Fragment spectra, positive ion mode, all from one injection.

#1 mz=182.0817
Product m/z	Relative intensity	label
77.0393	0.05	C6H5+ phenyl
91.0549	1.00	C7H7+ benzyl/tropylium
92.0581	0.06
95.0496	0.41	C6H7O+ (*c1ccc(O)cc1)
103.0544	0.03	C8H7+ (CH5NO3 lost)
107.0496	0.17	C7H7O+ hydroxybenzyl
109.0653	0.05	C7H9O+ (*Cc1ccc(O)cc1)
118.0659	0.06	C8H8N+ (CH2O2 + H2O lost)
119.0496	0.60	C8H7O+ (CH5NO2 lost)
120.0530	0.05
123.0444	0.48	C7H7O2+ (C2H5NO lost)
136.0760	0.64	C8H10NO+ tyrosine immonium
137.0795	0.04
147.0447	0.07	C9H7O2+ (H2O + NH3 lost)
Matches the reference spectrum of Tyrosine. Formula C9H11NO3, ion [M+H]+, structure c1cc(CC(N)C(=O)O)ccc1O. Isomers are not excluded. Compound class: Carboxylic acids and derivatives. tR 0.4 min.

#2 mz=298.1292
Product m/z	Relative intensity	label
87.0326	0.17
103.0560	0.18
105.0718	0.18
120.0813	0.51	C8H10N+
131.0568	0.34
132.0815	0.42	C9H10N+
144.0820	0.24	C10H10N+
152.0574	0.21
156.0824	0.22	C11H10N+
162.0924	0.22	C10H12NO+
216.1013	0.30	C13H14NO2+ (CH6O4 lost)
234.1134	1.00	C13H16NO3+ (CH2O2 + H2O lost)
262.1081	0.30	C14H16NO4+ (2 H2O lost)
280.1167	0.21
C14H20NO6+; most likely C14H19NO6 as [M+H]+. No structure assigned. Class: Carboxylic acids and derivatives. tR 0.7 min.
Candidates for C14H19NO6 [M+H]+, with the chance of each: 28% O=C(O)C(Cc1ccccc1)NCC1(O)OCC(O)C1O; 5% O=CC(NC(Cc1ccccc1)C(=O)O)C(O)C(O)CO (in silico); 3% O=C(O)C(Cc1ccccc1)N=CC(O)C(O)C(O)CO (in silico); 64% something else

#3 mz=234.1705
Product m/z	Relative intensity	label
84.0806	0.05	C5H10N+
99.0437	0.05	C5H7O2+
103.0547	0.05	C8H7+
105.0693	0.12	C8H9+
120.0805	0.38	C8H10N+
130.1235	0.07	C7H16NO+
142.1237	0.13	C8H16NO+ (C3H8O3 lost)
156.1387	0.19	C9H18NO+ (C2H6O3 lost)
158.1187	0.10	C8H16NO2+ (C3H8O2 lost)
160.0973	0.25	C7H14NO3+ (C4H10O lost)
166.0880	0.06
198.1496	0.11	C11H20NO2+ (2 H2O lost)
216.1605	1.00	C11H22NO3+ (H2O lost)
217.1613	0.09
C11H24NO4+; most likely C11H23NO4 as [M+H]+. No structure assigned. tR 1.4 min.
Candidates for C11H23NO4 [M+H]+, with the chance of each: 13% Sinbaglustat, CCCCCN1CC(O)C(O)C(O)C1CO; 5% 3,4,5-trihydroxy-2-(pentylamino)hexanal, CCCCCNC(C=O)C(O)C(O)C(C)O; 82% something else

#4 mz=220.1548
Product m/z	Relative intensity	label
72.0452	0.03
85.0288	0.03
86.0606	0.05	C4H8NO+
86.0968	0.05	C5H12N+
114.0552	0.05	C5H8NO2+
128.0709	0.07
130.1236	0.08	C7H16NO+ (C3H6O3 lost)
132.0667	0.05	C5H10NO3+ (C5H12O lost)
142.1232	0.19	C8H16NO+ (C2H6O3 lost)
146.0814	0.77	C6H12NO3+ (C4H10O lost)
147.0840	0.03
184.1337	0.13	C10H18NO2+ (2 H2O lost)
202.1441	1.00	C10H20NO3+ (H2O lost)
203.1465	0.07
Composition C10H22NO4+; not identified further. tR 0.7 min.

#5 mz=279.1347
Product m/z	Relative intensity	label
70.0655	0.05	C4H8N+
91.0545	0.25	C7H7+
100.0769	0.12
110.0731	0.02
116.0706	0.27	C5H10NO2+
118.0656	0.04
118.0860	0.08
119.0490	0.26	C8H7O+
120.0800	0.06
123.0795	0.14
136.0763	1.00	C8H10NO+
137.0791	0.08
175.0865	0.04
190.1212	0.02
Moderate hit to tyrosyl-proline, C(=O)(O)C1CCCN1C(=O)C(N)Cc1ccc(O)cc1; C14H18N2O4 as [M+H]+. The formula is firmer than the structure. (Carboxylic acids and derivatives). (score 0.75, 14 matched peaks). tR 1.2 min.

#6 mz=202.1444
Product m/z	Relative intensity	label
84.0822	0.13	C5H10N+
86.0598	0.12	C4H8NO+
86.0971	0.24	C5H12N+
112.0767	0.21	C6H10NO+ (C4H10O2 lost)
114.0551	0.12	C5H8NO2+ (C5H12O lost)
122.0590	0.14
136.0767	0.18	C8H10NO+ (C2H10O2 lost)
142.1236	0.43	C8H16NO+ (C2H4O2 lost)
146.0813	1.00	C6H12NO3+ (C4H8 lost)
156.1381	0.36	C9H18NO+ (CH2O2 lost)
160.1337	0.18	C8H18NO2+ (C2H2O lost)
164.0694	0.19
182.0818	0.21
202.1444	0.71	C10H20NO3+ (precursor)
Composition C10H20NO3+; not identified further. tR 0.6 min.

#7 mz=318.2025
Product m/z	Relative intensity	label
70.0667	0.07
72.0818	0.40	C4H10N+
84.0466	0.08
86.0969	1.00	C5H12N+
102.0552	0.08	C4H8NO2+
116.0720	0.11	C5H10NO2+
130.0504	0.08	C5H8NO3+
143.1181	0.30	C7H15N2O+
157.1343	0.10	C8H17N2O+
159.0917	0.08	C10H11N2+
171.1497	0.31	C9H19N2O+
173.1282	0.26	C8H17N2O2+
185.1650	0.15	C10H21N2O+
258.1347	0.11	C12H20NO5+ (C2H8N2 lost)
C14H28N3O5+; most likely C14H27N3O5 as [M+H]+. No structure assigned. Class: Polypeptides. tR 0.7 min.

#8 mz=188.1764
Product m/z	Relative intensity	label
68.9830	0.04
70.0654	0.07	C4H8N+
72.0444	0.07	C3H6NO+
72.0813	0.46	C4H10N+
84.0816	0.50	C5H10N+
85.0829	0.04
86.9940	0.04
98.0104	0.04
100.0760	1.00	C5H10NO+ (C4H12N2 lost)
112.1134	0.21	C7H14N+ (C2H8N2O lost)
114.0927	0.21	C6H12NO+ (C3H10N2 lost)
139.0439	0.04
142.0834	0.05
171.1493	0.18	C9H19N2O+ (NH3 lost)
C9H21N3O, [M+H]+: N1-Acetylspermidine or an isomer (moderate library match). C(CCN)CNCCCNC(C)=O. Belongs to Organic acids and derivatives / Carboximidic acids and derivatives. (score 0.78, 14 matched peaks). tR 0.3 min.

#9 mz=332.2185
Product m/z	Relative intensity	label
69.0702	0.09	C5H9+
72.0816	0.21	C4H10N+
84.0801	0.09	C5H10N+
86.0971	1.00	C5H12N+
87.0973	0.12
102.0548	0.10	C4H8NO2+
123.0808	0.09	C8H11O+
129.1034	0.12	C6H13N2O+
130.0866	0.26	C6H12NO2+
149.0601	0.09	C9H9O2+
155.0811	0.10	C7H11N2O2+
185.1655	0.95	C10H21N2O+
199.1138	0.10	C14H15O+
255.1694	0.13	C13H23N2O3+ (C2H7NO2 lost)
C15H30N3O5+; most likely C15H29N3O5 as [M+H]+. No structure assigned. tR 1.3 min.
Candidates for C15H29N3O5 [M+H]+, with the chance of each: 6% Leu-Val-Thr, CC(C)CC(N)C(=O)NC(C(=O)NC(C(=O)O)C(C)O)C(C)C; 5% Ile-Val-Thr, CCC(C)C(N)C(=O)NC(C(=O)NC(C(=O)O)C(C)O)C(C)C; 4% Val-Ile-Thr, CCC(C)C(NC(=O)C(N)C(C)C)C(=O)NC(C(=O)O)C(C)O; 4% Ile-Ser-Ile, CCC(C)C(N)C(=O)NC(CO)C(=O)NC(C(=O)O)C(C)CC; 81% something else

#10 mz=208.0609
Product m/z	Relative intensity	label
84.0821	0.03
86.0966	0.02
107.0525	0.04
116.0491	0.08	C8H6N+ (C2H4O4 lost)
132.0435	0.02
134.0620	0.07
144.0448	0.63	C9H6NO+ (CH2O2 + H2O lost)
145.0481	0.07
148.0398	0.13	C8H6NO2+ (C2H4O2 lost)
162.0557	1.00	C9H8NO2+ (CH2O2 lost)
163.0604	0.06
C10H10NO4+; most likely C10H9NO4 as [M+H]+. No structure assigned. Class: Indoles and derivatives. tR 1.1 min.
Candidates for C10H9NO4 [M+H]+, with the chance of each: 14% 2-(7-hydroxy-2-oxo-1,3-dihydroindol-3-yl)acetic acid, O=C(O)CC1C(=O)Nc2c(O)cccc21; 5% 2-(6-hydroxy-2-oxo-1,3-dihydroindol-3-yl)acetic acid, O=C(O)CC1C(=O)Nc2cc(O)ccc21; 3% 2-(5-hydroxy-2-oxo-1,3-dihydroindol-3-yl)acetic acid, O=C(O)CC1C(=O)Nc2ccc(O)cc21 (in silico); 78% something else

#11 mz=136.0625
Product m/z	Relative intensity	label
82.0404	0.04	C3H4N3+ (C2H2N2 lost)
91.0546	0.03
92.0250	0.15	C4H2N3+ (CH4N2 lost)
93.0452	0.06
94.0405	0.09	C4H4N3+ (CH2N2 lost)
109.0511	0.05	C4H5N4+ (HCN lost)
110.0353	0.17
119.0358	1.00	C5H3N4+ (NH3 lost)
120.0379	0.05
121.0406	0.03
136.0622	0.37	C5H6N5+ (precursor)
Putatively Adenine (C5H5N5, [M+H]+): Nc1ncnc2[nH]cnc12. (Organoheterocyclic compounds > Imidazopyrimidines). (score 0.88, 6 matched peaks). tR 0.3 min.

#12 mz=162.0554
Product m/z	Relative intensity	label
79.0553	0.13	C6H7+ (C3HNO2 lost)
84.0810	0.07
85.0899	0.07
89.0394	0.28	C7H5+ (C2H3NO2 lost)
91.0550	0.08	C7H7+ (C2HNO2 lost)
106.0656	0.16	C7H8N+ (C2O2 lost)
107.0498	0.22	C7H7O+ (C2HNO lost)
114.1288	0.08
116.0498	1.00	C8H6N+ (CH2O2 lost)
117.0566	0.15	C8H7N+•
133.0526	0.10
134.0605	0.28	C8H8NO+ (CO lost)
144.0462	0.27
162.0549	0.34	C9H8NO2+ (precursor)
Composition C9H8NO2+; not identified further. Class: Quinolines and derivatives. tR 0.5 min.

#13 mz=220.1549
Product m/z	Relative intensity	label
72.0453	0.04
85.0290	0.04
86.0609	0.04
114.0552	0.06	C5H8NO2+
128.0715	0.06
130.1233	0.07	C7H16NO+ (C3H6O3 lost)
132.0659	0.06	C5H10NO3+ (C5H12O lost)
142.1231	0.18	C8H16NO+ (C2H6O3 lost)
146.0814	0.72	C6H12NO3+ (C4H10O lost)
147.0853	0.04
162.0552	0.07
184.1332	0.13	C10H18NO2+ (2 H2O lost)
202.1441	1.00	C10H20NO3+ (H2O lost)
203.1476	0.08
Composition C10H22NO4+; not identified further. tR 0.6 min.

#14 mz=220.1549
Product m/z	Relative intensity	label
85.0288	0.05	C4H5O2+
86.0611	0.07	C4H8NO+
114.0559	0.08	C5H8NO2+
116.0505	0.10
134.0597	0.10
142.1236	0.24	C8H16NO+ (C2H6O3 lost)
144.0445	0.11
146.0819	0.41	C6H12NO3+ (C4H10O lost)
162.0553	0.33
164.0352	0.05
184.1341	0.13	C10H18NO2+ (2 H2O lost)
202.1440	1.00	C10H20NO3+ (H2O lost)
203.1481	0.11
220.1551	0.05	C10H22NO4+ (precursor)
C10H22NO4+; most likely C10H21NO4 as [M+H]+. No structure assigned. tR 0.6 min.
Candidates for C10H21NO4 [M+H]+, with the chance of each: 49% Miglustat, CCCCN1CC(O)C(O)C(O)C1CO; 4% CCCCCN1CC(O)C(O)C(O)C1O (in silico); 47% something else

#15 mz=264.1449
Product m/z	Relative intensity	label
86.0968	0.08	C5H12N+
87.0322	0.09
98.0976	0.04	C6H12N+
114.0550	0.04	C5H8NO2+
128.1072	0.09	C7H14NO+
131.0579	0.18
136.0624	0.33
144.0665	0.04
182.1183	0.16	C10H16NO2+ (CH6O4 lost)
200.1287	1.00	C10H18NO3+ (CH2O2 + H2O lost)
201.1309	0.08
218.1383	0.05	C10H20NO4+ (CH2O2 lost)
228.1230	0.13	C11H18NO4+ (2 H2O lost)
246.1331	0.10	C11H20NO5+ (H2O lost)
C11H22NO6+; most likely C11H21NO6 as [M+H]+. No structure assigned. Class: Carboxylic acids and derivatives. tR 0.5 min.
Candidates for C11H21NO6 [M+H]+, with the chance of each: 19% CC(C)CC(NCC(=O)C(O)C(O)CO)C(=O)O; 16% CC(C)CC(NCC1(O)OCC(O)C1O)C(=O)O (in silico); 65% something else

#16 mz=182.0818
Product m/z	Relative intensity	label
77.0395	0.09	C6H5+ phenyl
91.0548	1.00	C7H7+ benzyl/tropylium
92.0580	0.05
95.0498	0.40	C6H7O+ (*c1ccc(O)cc1)
107.0498	0.19	C7H7O+ hydroxybenzyl
109.0638	0.04
118.0665	0.07	C8H8N+ (CH2O2 + H2O lost)
119.0499	0.59	C8H7O+ (CH5NO2 lost)
120.0530	0.06
123.0444	0.46	C7H7O2+ (C2H5NO lost)
124.0473	0.04
136.0759	0.64	C8H10NO+ tyrosine immonium
137.0781	0.05
147.0448	0.08	C9H7O2+ (H2O + NH3 lost)
Putatively Tyrosine (C9H11NO3, [M+H]+): NC(Cc1ccc(O)cc1)C(=O)O. Belongs to Organic acids and derivatives > Carboxylic acids and derivatives. tR 0.3 min.

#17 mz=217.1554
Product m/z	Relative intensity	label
70.0668	0.15
72.0818	1.00	C4H10N+
73.0841	0.05
84.0824	0.27
84.9596	0.05
85.0292	0.08	C4H5O2+
86.0605	0.05	C4H8NO+
110.0736	0.06
116.0704	0.43	C5H10NO2+
123.0863	0.07
142.1232	0.13	C8H16NO+ (C2H5NO2 lost)
146.0818	0.09	C6H12NO3+ (C4H9N lost)
184.1322	0.06
202.1438	0.42
C10H21N2O3+; most likely C10H20N2O3 as [M+H]+. No structure assigned. Class: Carboxylic acids and derivatives. tR 0.5 min.
Candidates for C10H20N2O3 [M+H]+, with the chance of each: 16% Valylvaline, CC(C)C(N)C(=O)NC(C(=O)O)C(C)C; 84% something else

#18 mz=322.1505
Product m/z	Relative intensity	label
84.0814	0.14	C5H10N+
105.0694	0.22	C8H9+
126.0557	0.11	C6H8NO2+
136.0747	0.17
164.1091	0.23
174.0557	0.11	C10H8NO2+
176.9655	0.11
210.1135	0.19	C11H16NO3+
240.1235	0.43	C12H18NO4+ (CH6O4 lost)
258.1338	1.00	C12H20NO5+ (CH2O2 + H2O lost)
259.1418	0.16
267.1345	0.21
286.1290	0.45	C13H20NO6+ (2 H2O lost)
304.1382	0.33	C13H22NO7+ (H2O lost)
C13H24NO8+; most likely C13H23NO8 as [M+H]+. No structure assigned. tR 1.0 min.

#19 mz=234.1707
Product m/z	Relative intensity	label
86.0614	0.05	C4H8NO+
99.0444	0.05	C5H7O2+
100.1120	0.06	C6H14N+
103.0554	0.06	C8H7+
105.0700	0.12	C8H9+
120.0814	0.43	C8H10N+
142.1234	0.13	C8H16NO+ (C3H8O3 lost)
156.1384	0.15	C9H18NO+ (C2H6O3 lost)
158.1175	0.12	C8H16NO2+ (C3H8O2 lost)
160.0972	0.29	C7H14NO3+ (C4H10O lost)
166.0876	0.07
198.1495	0.12	C11H20NO2+ (2 H2O lost)
216.1603	1.00	C11H22NO3+ (H2O lost)
217.1635	0.11
C11H24NO4+; most likely C11H23NO4 as [M+H]+. No structure assigned. tR 1.4 min.
Candidates for C11H23NO4 [M+H]+, with the chance of each: 13% Sinbaglustat, CCCCCN1CC(O)C(O)C(O)C1CO; 5% 3,4,5-trihydroxy-2-(pentylamino)hexanal, CCCCCNC(C=O)C(O)C(O)C(C)O; 82% something else

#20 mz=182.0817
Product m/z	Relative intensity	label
77.0396	0.04	C6H5+ phenyl
91.0549	1.00	C7H7+ benzyl/tropylium
92.0578	0.05
95.0499	0.40	C6H7O+ (*c1ccc(O)cc1)
103.0544	0.04	C8H7+ (CH5NO3 lost)
107.0496	0.19	C7H7O+ hydroxybenzyl
109.0652	0.05	C7H9O+ (*Cc1ccc(O)cc1)
118.0656	0.05	C8H8N+ (CH2O2 + H2O lost)
119.0499	0.55	C8H7O+ (CH5NO2 lost)
120.0540	0.04
123.0444	0.43	C7H7O2+ (C2H5NO lost)
136.0760	0.62	C8H10NO+ tyrosine immonium
137.0787	0.04
147.0440	0.07	C9H7O2+ (H2O + NH3 lost)
Tyrosine, C9H11NO3, [M+H]+, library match (level 2). SMILES NC(Cc1ccc(O)cc1)C(=O)O. (Organic acids and derivatives / Carboxylic acids and derivatives). tR 0.3 min.

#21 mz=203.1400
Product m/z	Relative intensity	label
72.0826	0.11
84.0820	0.10	C5H10N+
86.0621	0.10
86.0967	1.00	C5H12N+
91.0560	0.12
110.0712	0.10
118.0659	0.16	C8H8N+ (CH11NO3 lost)
130.0653	0.21
132.1034	0.44	C6H14NO2+ (C3H5NO lost)
142.1236	0.16	C8H16NO+ (CH3NO2 lost)
146.0819	0.32	C6H12NO3+ (C3H7N lost)
157.0751	0.11
160.1333	0.28	C8H18NO2+ (HNCO lost)
184.1358	0.13
C9H19N2O3+; most likely C9H18N2O3 as [M+H]+. No structure assigned. tR 0.9 min.
Candidates for C9H18N2O3 [M+H]+, with the chance of each: 10% Ala-Ile, CCC(C)C(NC(=O)C(C)N)C(=O)O; 4% Ala-Leu, CC(C)CC(NC(=O)C(C)N)C(=O)O; 86% something else

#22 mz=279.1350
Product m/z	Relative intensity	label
70.0662	0.04	C4H8N+
72.0814	0.04	C4H10N+
91.0553	0.13	C7H7+
116.0713	0.18	C5H10NO2+
117.0743	0.03
119.0497	0.19	C8H7O+
120.0532	0.02
120.0817	0.10	C8H10N+
123.0799	0.07
129.1043	0.02
136.0766	1.00	C8H10NO+
137.0800	0.07
147.0452	0.02	C9H7O2+
165.0552	0.03
[M+H]+ of C14H18N2O4. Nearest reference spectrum tyrosyl-proline, NC(Cc1ccc(O)cc1)C(=O)N1CCCC1C(=O)O; the fit is partial, so an isomer is as likely. Compound class: Organic acids and derivatives / Carboxylic acids and derivatives. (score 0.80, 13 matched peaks). tR 1.0 min.

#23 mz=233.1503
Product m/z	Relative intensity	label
74.0611	0.96	C3H8NO+
84.0455	0.07	C4H6NO+
84.0821	0.15	C5H10N+
86.0973	1.00	C5H12N+
87.1009	0.06
105.0718	0.07
120.0797	0.06
126.0925	0.07
130.0858	0.05
132.1021	0.38	C6H14NO2+
136.0752	0.05
142.1232	0.11	C8H16NO+ (C2H5NO3 lost)
169.1355	0.10
187.1454	0.18	C9H19N2O2+ (CH2O2 lost)
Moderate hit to Threonylleucine, C(C)(C)CC(NC(=O)C(N)C(C)O)C(=O)O; C10H20N2O4 as [M+H]+. The formula is firmer than the structure. Ambiguous: Thr-Ile (CCC(C)C(NC(=O)C(N)C(C)O)C(=O)O) fits too. Compound class: Organic acids and derivatives / Carboxylic acids and derivatives. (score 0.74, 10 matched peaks). tR 0.8 min.

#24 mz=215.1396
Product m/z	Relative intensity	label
70.0660	0.32	C4H8N+ pyrrolinium (proline/pyrrolidine immonium)
71.0700	0.03
72.0815	0.53	C4H10N+ valine immonium
84.0800	0.05	C5H10N+
86.0967	0.08	C5H12N+
103.0515	0.03
110.0742	0.03
116.0709	1.00	C5H10NO2+ (*N1CCCC1C(=O)O)
117.0745	0.07
130.0497	0.02
157.1057	0.03
171.1203	0.03
173.1275	0.02
Level 2: Valylproline | C10H18N2O3 | [M+H]+ | CC(C)C(N)C(=O)N1CCCC1C(=O)O. Belongs to Organic acids and derivatives / Carboxylic acids and derivatives. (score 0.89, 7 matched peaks). tR 0.6 min.

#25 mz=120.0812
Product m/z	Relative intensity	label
65.0395	0.04
77.0390	0.37	C6H5+ (C2H5N lost)
81.0340	0.04
91.0548	0.52	C7H7+ (CH3N lost)
92.0570	0.04
93.0687	0.07
95.0499	0.19
102.0461	0.06
103.0549	1.00	C8H7+ (NH3 lost)
104.0588	0.10
105.0455	0.10
117.0586	0.04
118.0657	0.10
120.0816	0.17	C8H10N+ (precursor)
Composition C8H10N+; not identified further. tR 0.6 min.

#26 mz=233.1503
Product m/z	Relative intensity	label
69.0704	0.10	C5H9+
74.0603	0.84	C3H8NO+
84.0444	0.10	C4H6NO+
84.0808	0.28	C5H10N+
86.0969	1.00	C5H12N+
110.0648	0.08
120.0796	0.08
126.1271	0.09	C8H16N+
129.1012	0.09
130.0648	0.08	C9H8N+
130.0864	0.08	C6H12NO2+
132.1026	0.09	C6H14NO2+
142.1241	0.20	C8H16NO+ (C2H5NO3 lost)
187.1437	0.14	C9H19N2O2+ (CH2O2 lost)
C10H21N2O4+; most likely C10H20N2O4 as [M+H]+. No structure assigned. Class: Carboxylic acids and derivatives. tR 0.7 min.
Candidates for C10H20N2O4 [M+H]+, with the chance of each: 18% Thr-Ile, CCC(C)C(NC(=O)C(N)C(C)O)C(=O)O; 6% Threonylleucine, CC(C)CC(NC(=O)C(N)C(C)O)C(=O)O; 76% something else

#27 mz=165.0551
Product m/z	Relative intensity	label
77.0392	0.27	C6H5+ (C3H4O3 lost)
91.0551	0.47	C7H7+ (C2H2O3 lost)
94.0414	0.05
95.0499	1.00	C6H7O+ (C3H2O2 lost)
96.0520	0.05
103.0551	0.09	C8H7+ (CH2O3 lost)
105.0461	0.13
119.0490	0.33	C8H7O+ (CH2O2 lost)
120.0557	0.06
121.0516	0.04
123.0442	0.35	C7H7O2+ (C2H2O lost)
124.0479	0.04
147.0461	0.04
149.0458	0.11
Composition C9H9O3+; not identified further. tR 0.4 min.

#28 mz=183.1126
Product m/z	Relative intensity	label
84.0826	0.06
97.9693	0.07
109.0773	0.07	C6H9N2+ (C3H6O2 lost)
121.0763	0.08	C7H9N2+ (C2H6O2 lost)
123.0919	0.19	C7H11N2+ (C2H4O2 lost)
135.0922	0.23	C8H11N2+ (CH4O2 lost)
136.0999	1.00	C8H12N2+•
137.0722	0.11	C7H9N2O+ (C2H6O lost)
137.1066	0.19	C8H13N2+ (CH2O2 lost)
151.0872	0.36	C8H11N2O+ (CH4O lost)
152.0943	0.84	C8H12N2O+•
153.1034	0.14	C8H13N2O+ (CH2O lost)
165.1029	0.19	C9H13N2O+ (H2O lost)
183.1131	0.16	C9H15N2O2+ (precursor)
C9H15N2O2+; most likely C9H14N2O2 as [M+H]+. No structure assigned. tR 1.3 min.
Candidates for C9H14N2O2 [M+H]+, with the chance of each: 17% Cc1nc(C)c(C(O)CO)nc1C (in silico); 10% 2-[5-(2-hydroxyethyl)-6-methylpyrazin-2-yl]ethanol, Cc1nc(CCO)cnc1CCO; 73% something else

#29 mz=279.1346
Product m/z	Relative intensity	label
70.0655	0.06	C4H8N+
84.0815	0.03	C5H10N+
91.0544	0.22	C7H7+
100.0766	0.10
107.0494	0.03
110.0718	0.03
116.0712	0.20	C5H10NO2+
118.0862	0.08
119.0499	0.22	C8H7O+
120.0813	0.04	C8H10N+
123.0791	0.17
136.0765	1.00	C8H10NO+
137.0791	0.10
175.0897	0.02
Formula C14H18N2O4, ion [M+H]+. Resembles tyrosyl-proline (NC(Cc1ccc(O)cc1)C(=O)N1CCCC1C(=O)O) but not peak for peak; possibly an isomer. Belongs to Carboxylic acids and derivatives. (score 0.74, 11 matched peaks). tR 1.1 min.

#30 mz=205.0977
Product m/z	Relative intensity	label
91.0539	0.07	C7H7+
115.0545	0.16	C9H7+ (C2H6N2O2 lost)
117.0611	0.10
118.0655	1.00	C8H8N+ (*c1c[nH]c2ccccc12)
119.0691	0.07
130.0658	0.17	C9H8N+ indolylmethyl (quinolinium)
132.0811	0.30	C9H10N+ (*Cc1c[nH]c2ccccc12)
142.0657	0.23	C10H8N+ (CH5NO2 lost)
143.0731	0.43	C10H9N+•
144.0809	0.40	C10H10N+ (CH3NO2 lost)
146.0605	0.99	C9H8NO+ (C2H5NO lost)
159.0921	0.17	C10H11N2+ tryptophan immonium
170.0601	0.18	C11H8NO+ (H2O + NH3 lost)
188.0708	0.15	C11H10NO2+ (NH3 lost)
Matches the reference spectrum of Tryptophan. Formula C11H12N2O2, ion [M+H]+, structure [nH]1cc(CC(N)C(=O)O)c2ccccc12. Stereochemistry is not determined. Compound class: Indoles and derivatives. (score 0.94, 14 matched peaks). tR 1.2 min.

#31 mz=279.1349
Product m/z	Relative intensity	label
70.0666	0.06	C4H8N+
91.0543	0.17	C7H7+
103.0544	0.03
109.0645	0.02
114.0548	0.03	C5H8NO2+
116.0714	0.21	C5H10NO2+
118.0652	0.02
119.0490	0.27	C8H7O+
120.0541	0.02
120.0809	0.09	C8H10N+
123.0809	0.08
136.0762	1.00	C8H10NO+
137.0802	0.08
[M+H]+ of C14H18N2O4. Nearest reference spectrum tyrosyl-proline, NC(Cc1ccc(O)cc1)C(=O)N1CCCC1C(=O)O; the fit is partial, so an isomer is as likely. Compound class: Organic acids and derivatives > Carboxylic acids and derivatives. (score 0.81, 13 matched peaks). tR 1.0 min.

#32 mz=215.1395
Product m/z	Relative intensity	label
67.0540	0.02
70.0654	0.36	C4H8N+ pyrrolinium (proline/pyrrolidine immonium)
72.0811	0.34	C4H10N+ valine immonium
84.0800	0.05	C5H10N+
86.0649	0.02
86.0965	0.07	C5H12N+
110.0712	0.02
116.0710	1.00	C5H10NO2+ (*N1CCCC1C(=O)O)
117.0738	0.03
120.0799	0.02
121.0762	0.02
123.0911	0.02
146.0809	0.03
151.0877	0.03
Neutral formula C10H18N2O3 ([M+H]+); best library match Valylproline, SMILES CC(C)C(N)C(=O)N1CCCC1C(=O)O. Class: Organic acids and derivatives > Carboxylic acids and derivatives. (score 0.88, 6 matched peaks). tR 0.7 min.

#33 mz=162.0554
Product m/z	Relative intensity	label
77.0389	0.10	C6H5+ (C3H3NO2 lost)
79.0537	0.08	C6H7+ (C3HNO2 lost)
89.0391	0.40	C7H5+ (C2H3NO2 lost)
91.0555	0.07	C7H7+ (C2HNO2 lost)
106.0649	0.21	C7H8N+ (C2O2 lost)
107.0485	0.31	C7H7O+ (C2HNO lost)
114.1295	0.08
115.0560	0.09
116.0504	1.00	C8H6N+ (CH2O2 lost)
117.0549	0.14
133.0524	0.17	C8H7NO+•
134.0611	0.44	C8H8NO+ (CO lost)
144.0461	0.47
162.0549	0.47	C9H8NO2+ (precursor)
Composition C9H8NO2+; not identified further. Class: Quinolines and derivatives. tR 0.6 min.

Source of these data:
Species: Mus musculus
Acquired on: maXis
Study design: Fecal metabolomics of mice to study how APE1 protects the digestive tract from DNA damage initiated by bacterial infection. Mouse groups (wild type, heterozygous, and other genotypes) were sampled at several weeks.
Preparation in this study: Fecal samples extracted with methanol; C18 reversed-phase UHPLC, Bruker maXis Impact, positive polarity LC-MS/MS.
Run details: extract: methanol; material: feces; method: C18 RP-UHPLC, positive mode, maXis Impact
Title: SEED Mouse Fecal
Accession: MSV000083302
